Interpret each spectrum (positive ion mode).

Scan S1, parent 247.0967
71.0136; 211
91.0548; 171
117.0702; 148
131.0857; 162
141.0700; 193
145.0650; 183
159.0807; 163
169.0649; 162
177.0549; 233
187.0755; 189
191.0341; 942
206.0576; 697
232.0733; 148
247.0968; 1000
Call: Composition C14H15O4+; not identified further. (p = 1.00). CE 27.5.
Annotated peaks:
  71.0136 = C3H3O2+
  91.0548 = C7H7+
  117.0702 = C9H9+
  131.0857 = C10H11+
  141.0700 = C11H9+
  145.0650 = C10H9O+
  159.0807 = C11H11O+ (loss of C3H4O3)
  169.0649 = C12H9O+ (loss of C2H6O3)
  177.0549 = C10H9O3+ (loss of C4H6O)
  187.0755 = C12H11O2+ (loss of C2H4O2)
  191.0341 = C10H7O4+ (loss of C4H8)
  206.0576 = C11H10O4+•
  232.0733 = C13H12O4+•
  247.0968 = precursor

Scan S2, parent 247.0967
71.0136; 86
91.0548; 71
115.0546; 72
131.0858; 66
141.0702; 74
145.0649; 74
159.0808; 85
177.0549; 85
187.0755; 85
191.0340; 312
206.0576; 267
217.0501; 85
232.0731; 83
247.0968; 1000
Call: Composition C14H15O4+; not identified further. (p = 1.00). CE 27.5.
Annotated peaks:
  71.0136 = C3H3O2+
  91.0548 = C7H7+
  115.0546 = C9H7+
  131.0858 = C10H11+
  141.0702 = C11H9+
  145.0649 = C10H9O+
  159.0808 = C11H11O+ (loss of C3H4O3)
  177.0549 = C10H9O3+ (loss of C4H6O)
  187.0755 = C12H11O2+ (loss of C2H4O2)
  191.0340 = C10H7O4+ (loss of C4H8)
  206.0576 = C11H10O4+•
  217.0501 = C12H9O4+ (loss of C2H6)
  232.0731 = C13H12O4+•
  247.0968 = precursor

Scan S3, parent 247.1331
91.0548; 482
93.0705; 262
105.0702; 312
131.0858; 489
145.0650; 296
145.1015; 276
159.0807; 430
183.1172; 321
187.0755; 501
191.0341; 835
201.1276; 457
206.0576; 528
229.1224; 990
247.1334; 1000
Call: Composition C15H19O3+; not identified further. (p = 1.00). CE 27.5.
Annotated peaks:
  91.0548 = C7H7+
  93.0705 = C7H9+
  105.0702 = C8H9+
  131.0858 = C10H11+
  145.0650 = C10H9O+
  145.1015 = C11H13+
  159.0807 = C11H11O+ (loss of C4H8O2)
  183.1172 = C14H15+ (loss of CH2O2 + H2O)
  187.0755 = C12H11O2+ (loss of C3H8O)
  201.1276 = C14H17O+ (loss of CH2O2)
  229.1224 = C15H17O2+ (loss of H2O)
  247.1334 = precursor

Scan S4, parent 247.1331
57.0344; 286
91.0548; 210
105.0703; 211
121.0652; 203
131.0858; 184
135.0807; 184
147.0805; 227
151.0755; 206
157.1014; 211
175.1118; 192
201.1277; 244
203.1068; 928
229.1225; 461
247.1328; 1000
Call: Composition C15H19O3+; not identified further. (p = 1.00). CE 27.5.
Annotated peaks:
  57.0344 = C3H5O+
  91.0548 = C7H7+
  105.0703 = C8H9+
  121.0652 = C8H9O+
  131.0858 = C10H11+
  135.0807 = C9H11O+
  147.0805 = C10H11O+
  151.0755 = C9H11O2+ (loss of C6H8O)
  157.1014 = C12H13+ (loss of C3H6O3)
  175.1118 = C12H15O+ (loss of C3H4O2)
  201.1277 = C14H17O+ (loss of CH2O2)
  203.1068 = C13H15O2+ (loss of C2H4O)
  229.1225 = C15H17O2+ (loss of H2O)
  247.1328 = precursor

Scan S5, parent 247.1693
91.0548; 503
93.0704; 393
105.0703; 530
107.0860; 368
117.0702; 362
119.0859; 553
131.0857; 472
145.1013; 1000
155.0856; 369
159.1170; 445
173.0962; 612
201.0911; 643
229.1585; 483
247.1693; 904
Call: Composition C16H23O2+; not identified further. (p = 1.00). CE 27.5.
Annotated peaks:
  91.0548 = C7H7+
  93.0704 = C7H9+
  105.0703 = C8H9+
  107.0860 = C8H11+
  117.0702 = C9H9+
  119.0859 = C9H11+
  131.0857 = C10H11+
  145.1013 = C11H13+
  159.1170 = C12H15+ (loss of C4H8O2)
  173.0962 = C12H13O+ (loss of C4H10O)
  229.1585 = C16H21O+ (loss of H2O)
  247.1693 = precursor

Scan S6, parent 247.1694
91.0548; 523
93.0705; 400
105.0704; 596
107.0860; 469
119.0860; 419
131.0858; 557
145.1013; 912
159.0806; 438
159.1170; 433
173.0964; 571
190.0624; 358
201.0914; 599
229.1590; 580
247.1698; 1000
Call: Composition C16H23O2+; not identified further. (p = 1.00). CE 27.5.
Annotated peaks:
  91.0548 = C7H7+
  93.0705 = C7H9+
  105.0704 = C8H9+
  107.0860 = C8H11+
  119.0860 = C9H11+
  131.0858 = C10H11+
  145.1013 = C11H13+
  159.0806 = C11H11O+ (loss of C5H12O)
  159.1170 = C12H15+ (loss of C4H8O2)
  173.0964 = C12H13O+ (loss of C4H10O)
  229.1590 = C16H21O+ (loss of H2O)
  247.1698 = precursor

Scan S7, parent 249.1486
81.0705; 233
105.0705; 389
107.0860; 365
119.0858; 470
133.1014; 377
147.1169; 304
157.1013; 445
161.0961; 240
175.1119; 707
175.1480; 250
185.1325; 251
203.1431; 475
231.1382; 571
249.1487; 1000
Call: Ion C15H21O3+, likely [M+H]+ of C15H20O3; structure open. Likely class: Prenol lipids. (p = 0.94). CE 27.5.
Annotated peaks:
  81.0705 = C6H9+
  105.0705 = C8H9+
  107.0860 = C8H11+
  119.0858 = C9H11+
  133.1014 = C10H13+
  147.1169 = C11H15+
  157.1013 = C12H13+ (loss of C3H8O3)
  161.0961 = C11H13O+ (loss of C4H8O2)
  175.1119 = C12H15O+ (loss of C3H6O2)
  175.1480 = C13H19+ (loss of C2H2O3)
  185.1325 = C14H17+ (loss of CH2O2 + H2O)
  203.1431 = C14H19O+ (loss of CH2O2)
  231.1382 = C15H19O2+ (loss of H2O)
  249.1487 = precursor
Candidates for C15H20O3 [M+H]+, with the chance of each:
  Terrecyclic Acid, C=C1C(=O)CC2C3CCC(C(=O)O)C12CC3(C)C, p=0.11
  CC1=C2CC3OC3(C)C2CC2C(C1)OC(=O)C2C, p=0.07
  not listed, p=0.82

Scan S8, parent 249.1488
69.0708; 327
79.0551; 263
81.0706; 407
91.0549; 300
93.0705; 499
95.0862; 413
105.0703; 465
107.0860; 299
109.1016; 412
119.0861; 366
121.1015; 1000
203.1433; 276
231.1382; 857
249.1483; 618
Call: Composition C15H21O3+; not identified further. (p = 1.00). CE 27.5.
Annotated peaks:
  69.0708 = C5H9+
  79.0551 = C6H7+
  81.0706 = C6H9+
  91.0549 = C7H7+
  93.0705 = C7H9+
  95.0862 = C7H11+
  105.0703 = C8H9+
  107.0860 = C8H11+
  109.1016 = C8H13+
  119.0861 = C9H11+
  121.1015 = C9H13+
  203.1433 = C14H19O+ (loss of CH2O2)
  231.1382 = C15H19O2+ (loss of H2O)
  249.1483 = precursor

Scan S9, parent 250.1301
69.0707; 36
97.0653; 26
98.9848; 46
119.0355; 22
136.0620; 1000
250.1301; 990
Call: Ion C11H16N5O2+, likely [M+H]+ of C11H15N5O2; structure open. (p = 0.95). CE 27.5.
Annotated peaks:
  136.0620 = C5H6N5+
  250.1301 = precursor

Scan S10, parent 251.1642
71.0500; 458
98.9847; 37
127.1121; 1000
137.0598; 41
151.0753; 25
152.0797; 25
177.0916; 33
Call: Ion C15H23O3+, likely [M+H]+ of C15H22O3; structure open. (p = 0.97). CE 27.5.
Annotated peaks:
  71.0500 = C4H7O+
  127.1121 = C8H15O+
  137.0598 = C8H9O2+
Candidates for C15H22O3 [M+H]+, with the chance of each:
  6-(2,4-dihydroxy-5-methylphenyl)-2-methylheptan-3-one, Cc1cc(C(C)CCC(=O)C(C)C)c(O)cc1O, p=0.12
  6-(2,6-dihydroxy-4-methylphenyl)-2-methylheptan-3-one, Cc1cc(O)c(C(C)CCC(=O)C(C)C)c(O)c1, p=0.04
  not listed, p=0.84

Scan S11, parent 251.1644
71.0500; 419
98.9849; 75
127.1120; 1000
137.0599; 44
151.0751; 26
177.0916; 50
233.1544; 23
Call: Ion C15H23O3+, likely [M+H]+ of C15H22O3; structure open. (p = 0.97). CE 27.5.
Annotated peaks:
  71.0500 = C4H7O+
  127.1120 = C8H15O+
  137.0599 = C8H9O2+
  177.0916 = C11H13O2+ (loss of C4H10O)
Candidates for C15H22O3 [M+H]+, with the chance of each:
  6-(2,4-dihydroxy-5-methylphenyl)-2-methylheptan-3-one, Cc1cc(C(C)CCC(=O)C(C)C)c(O)cc1O, p=0.12
  6-(2,6-dihydroxy-4-methylphenyl)-2-methylheptan-3-one, Cc1cc(O)c(C(C)CCC(=O)C(C)C)c(O)c1, p=0.04
  not listed, p=0.84

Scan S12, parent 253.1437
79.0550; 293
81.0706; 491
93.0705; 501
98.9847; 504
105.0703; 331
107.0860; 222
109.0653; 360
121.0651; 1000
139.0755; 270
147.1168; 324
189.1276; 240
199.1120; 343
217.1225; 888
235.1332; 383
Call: Composition C14H21O4+; not identified further. (p = 1.00). CE 27.5.
Annotated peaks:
  79.0550 = C6H7+
  81.0706 = C6H9+
  93.0705 = C7H9+
  105.0703 = C8H9+
  107.0860 = C8H11+
  109.0653 = C7H9O+
  121.0651 = C8H9O+
  139.0755 = C8H11O2+
  147.1168 = C11H15+
  189.1276 = C13H17O+ (loss of CH2O2 + H2O)
  199.1120 = C14H15O+ (loss of 3 H2O)
  217.1225 = C14H17O2+ (loss of 2 H2O)
  235.1332 = C14H19O3+ (loss of H2O)

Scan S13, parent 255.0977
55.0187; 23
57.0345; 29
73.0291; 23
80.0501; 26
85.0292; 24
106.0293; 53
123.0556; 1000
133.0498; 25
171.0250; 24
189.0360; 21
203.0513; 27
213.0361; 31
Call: Nicotinamide riboside, C11H15N2O5, [M]+, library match (level 2). SMILES O=C(N)c1ccc[n+](C2OC(CO)C(O)C2O)c1. Class: Organic oxygen compounds > Organooxygen compounds. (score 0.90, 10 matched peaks). CE 27.5.
Annotated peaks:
  55.0187 = C3H3O+
  57.0345 = C3H5O+
  73.0291 = C3H5O2+
  85.0292 = C4H5O2+
  106.0293 = C6H4NO+
  123.0556 = C6H7N2O+
  133.0498 = C5H9O4+ from *C1OC(CO)C(O)C1O

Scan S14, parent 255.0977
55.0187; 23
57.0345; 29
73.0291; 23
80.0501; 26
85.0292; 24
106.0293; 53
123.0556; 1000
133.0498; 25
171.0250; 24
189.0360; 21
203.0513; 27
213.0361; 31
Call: C11H15N2O5, seen as [M]+. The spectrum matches Nicotinamide riboside, NC(=O)c1ccc[n+](C2OC(CO)C(O)C2O)c1 (MSI level 2). Class: Organic oxygen compounds / Organooxygen compounds. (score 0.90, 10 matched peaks). CE 27.5.
Annotated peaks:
  55.0187 = C3H3O+
  57.0345 = C3H5O+
  73.0291 = C3H5O2+
  85.0292 = C4H5O2+
  106.0293 = C6H4NO+
  123.0556 = C6H7N2O+
  133.0498 = C5H9O4+ from *C1OC(CO)C(O)C1O

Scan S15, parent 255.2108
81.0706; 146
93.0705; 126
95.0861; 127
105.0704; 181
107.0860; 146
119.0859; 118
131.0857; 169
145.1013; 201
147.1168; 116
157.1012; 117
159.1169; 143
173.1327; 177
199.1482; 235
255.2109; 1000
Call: Composition C19H27+; not identified further. (p = 0.96). CE 27.5.
Annotated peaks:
  81.0706 = C6H9+
  93.0705 = C7H9+
  95.0861 = C7H11+
  105.0704 = C8H9+
  107.0860 = C8H11+
  119.0859 = C9H11+
  131.0857 = C10H11+
  145.1013 = C11H13+
  147.1168 = C11H15+
  157.1012 = C12H13+ (loss of C7H14)
  159.1169 = C12H15+ (loss of C7H12)
  173.1327 = C13H17+ (loss of C6H10)
  199.1482 = C15H19+ (loss of C4H8)
  255.2109 = precursor
Candidates, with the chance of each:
  Androsterone, CC12CCC3C(CCC4CC(O)CCC43C)C1CCC2=O as [M+H-2H2O]+, p=0.17
  CC12CCCC1C1=CC=C3C=CCCC3(C)C1CC2 as [M+H]+, p=0.16
  not listed, p=0.67

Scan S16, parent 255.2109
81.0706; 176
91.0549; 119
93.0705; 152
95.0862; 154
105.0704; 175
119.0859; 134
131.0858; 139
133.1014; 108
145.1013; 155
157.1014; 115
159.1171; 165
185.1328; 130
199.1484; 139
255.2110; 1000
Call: Composition C19H27+; not identified further. Likely class: Steroids and steroid derivatives. (p = 1.00). CE 27.5.
Annotated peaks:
  81.0706 = C6H9+
  91.0549 = C7H7+
  93.0705 = C7H9+
  95.0862 = C7H11+
  105.0704 = C8H9+
  119.0859 = C9H11+
  131.0858 = C10H11+
  133.1014 = C10H13+
  145.1013 = C11H13+
  157.1014 = C12H13+ (loss of C7H14)
  159.1171 = C12H15+ (loss of C7H12)
  185.1328 = C14H17+ (loss of C5H10)
  199.1484 = C15H19+ (loss of C4H8)
  255.2110 = precursor
Candidates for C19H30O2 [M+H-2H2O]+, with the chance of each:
  CC12C=CCC1C1C(O)CC3CC(O)CCC3(C)C1CC2, p=0.10
  not listed, p=0.90

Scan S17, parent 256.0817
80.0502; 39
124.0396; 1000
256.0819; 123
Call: Ion C11H14NO6+, likely [M+H]+ of C11H13NO6; structure open. (p = 0.79). CE 27.5.
Annotated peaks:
  124.0396 = C6H6NO2+
  256.0819 = precursor
Candidates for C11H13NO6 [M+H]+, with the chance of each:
  ribosylnicotinic acid, O=C([O-])c1ccc[n+](C2OC(CO)C(O)C2O)c1, p=0.21
  O=C(OC1OC(CO)C(O)C1O)c1cccnc1, p=0.11
  O=C(OC1OC(CO)C(O)C1O)c1ccccn1, p=0.06
  O=C(OC1OC(CO)C(O)C1O)c1ccncc1, p=0.04
  not listed, p=0.58

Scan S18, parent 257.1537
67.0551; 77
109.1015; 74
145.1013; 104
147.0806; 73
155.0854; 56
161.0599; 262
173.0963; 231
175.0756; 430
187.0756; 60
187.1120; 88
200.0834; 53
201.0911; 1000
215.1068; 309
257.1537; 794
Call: Composition C17H21O2+; not identified further. (p = 1.00). CE 27.5.
Annotated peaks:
  67.0551 = C5H7+
  109.1015 = C8H13+
  145.1013 = C11H13+
  147.0806 = C10H11O+
  155.0854 = C12H11+
  161.0599 = C10H9O2+ (loss of C7H12)
  173.0963 = C12H13O+ (loss of C5H8O)
  175.0756 = C11H11O2+ (loss of C6H10)
  187.0756 = C12H11O2+ (loss of C5H10)
  187.1120 = C13H15O+ (loss of C4H6O)
  201.0911 = C13H13O2+ (loss of C4H8)
  215.1068 = C14H15O2+ (loss of C3H6)
  257.1537 = precursor

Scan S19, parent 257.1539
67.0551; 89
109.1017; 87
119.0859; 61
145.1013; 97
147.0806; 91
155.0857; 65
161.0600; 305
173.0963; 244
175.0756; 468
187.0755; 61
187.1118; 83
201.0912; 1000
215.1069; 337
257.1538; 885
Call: Composition C17H21O2+; not identified further. (p = 1.00). CE 27.5.
Annotated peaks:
  67.0551 = C5H7+
  109.1017 = C8H13+
  119.0859 = C9H11+
  145.1013 = C11H13+
  147.0806 = C10H11O+
  155.0857 = C12H11+
  161.0600 = C10H9O2+ (loss of C7H12)
  173.0963 = C12H13O+ (loss of C5H8O)
  175.0756 = C11H11O2+ (loss of C6H10)
  187.0755 = C12H11O2+ (loss of C5H10)
  187.1118 = C13H15O+ (loss of C4H6O)
  201.0912 = C13H13O2+ (loss of C4H8)
  215.1069 = C14H15O2+ (loss of C3H6)
  257.1538 = precursor

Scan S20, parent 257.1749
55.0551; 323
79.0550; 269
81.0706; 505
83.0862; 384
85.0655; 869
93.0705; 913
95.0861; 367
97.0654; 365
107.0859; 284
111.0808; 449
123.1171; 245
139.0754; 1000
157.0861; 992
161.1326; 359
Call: Composition C14H25O4+; not identified further. (p = 1.00). CE 27.5.
Annotated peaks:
  55.0551 = C4H7+
  79.0550 = C6H7+
  81.0706 = C6H9+
  83.0862 = C6H11+
  85.0655 = C5H9O+
  93.0705 = C7H9+
  95.0861 = C7H11+
  97.0654 = C6H9O+
  107.0859 = C8H11+
  111.0808 = C7H11O+
  123.1171 = C9H15+
  139.0754 = C8H11O2+
  157.0861 = C8H13O3+
  161.1326 = C12H17+ (loss of C2H8O4)

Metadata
Species named by the depositors: Helianthus annuus
Instrument: Q Exactive
Title: Reference metabolome of Helianthus annuus, several tissues, redundant spectra removed
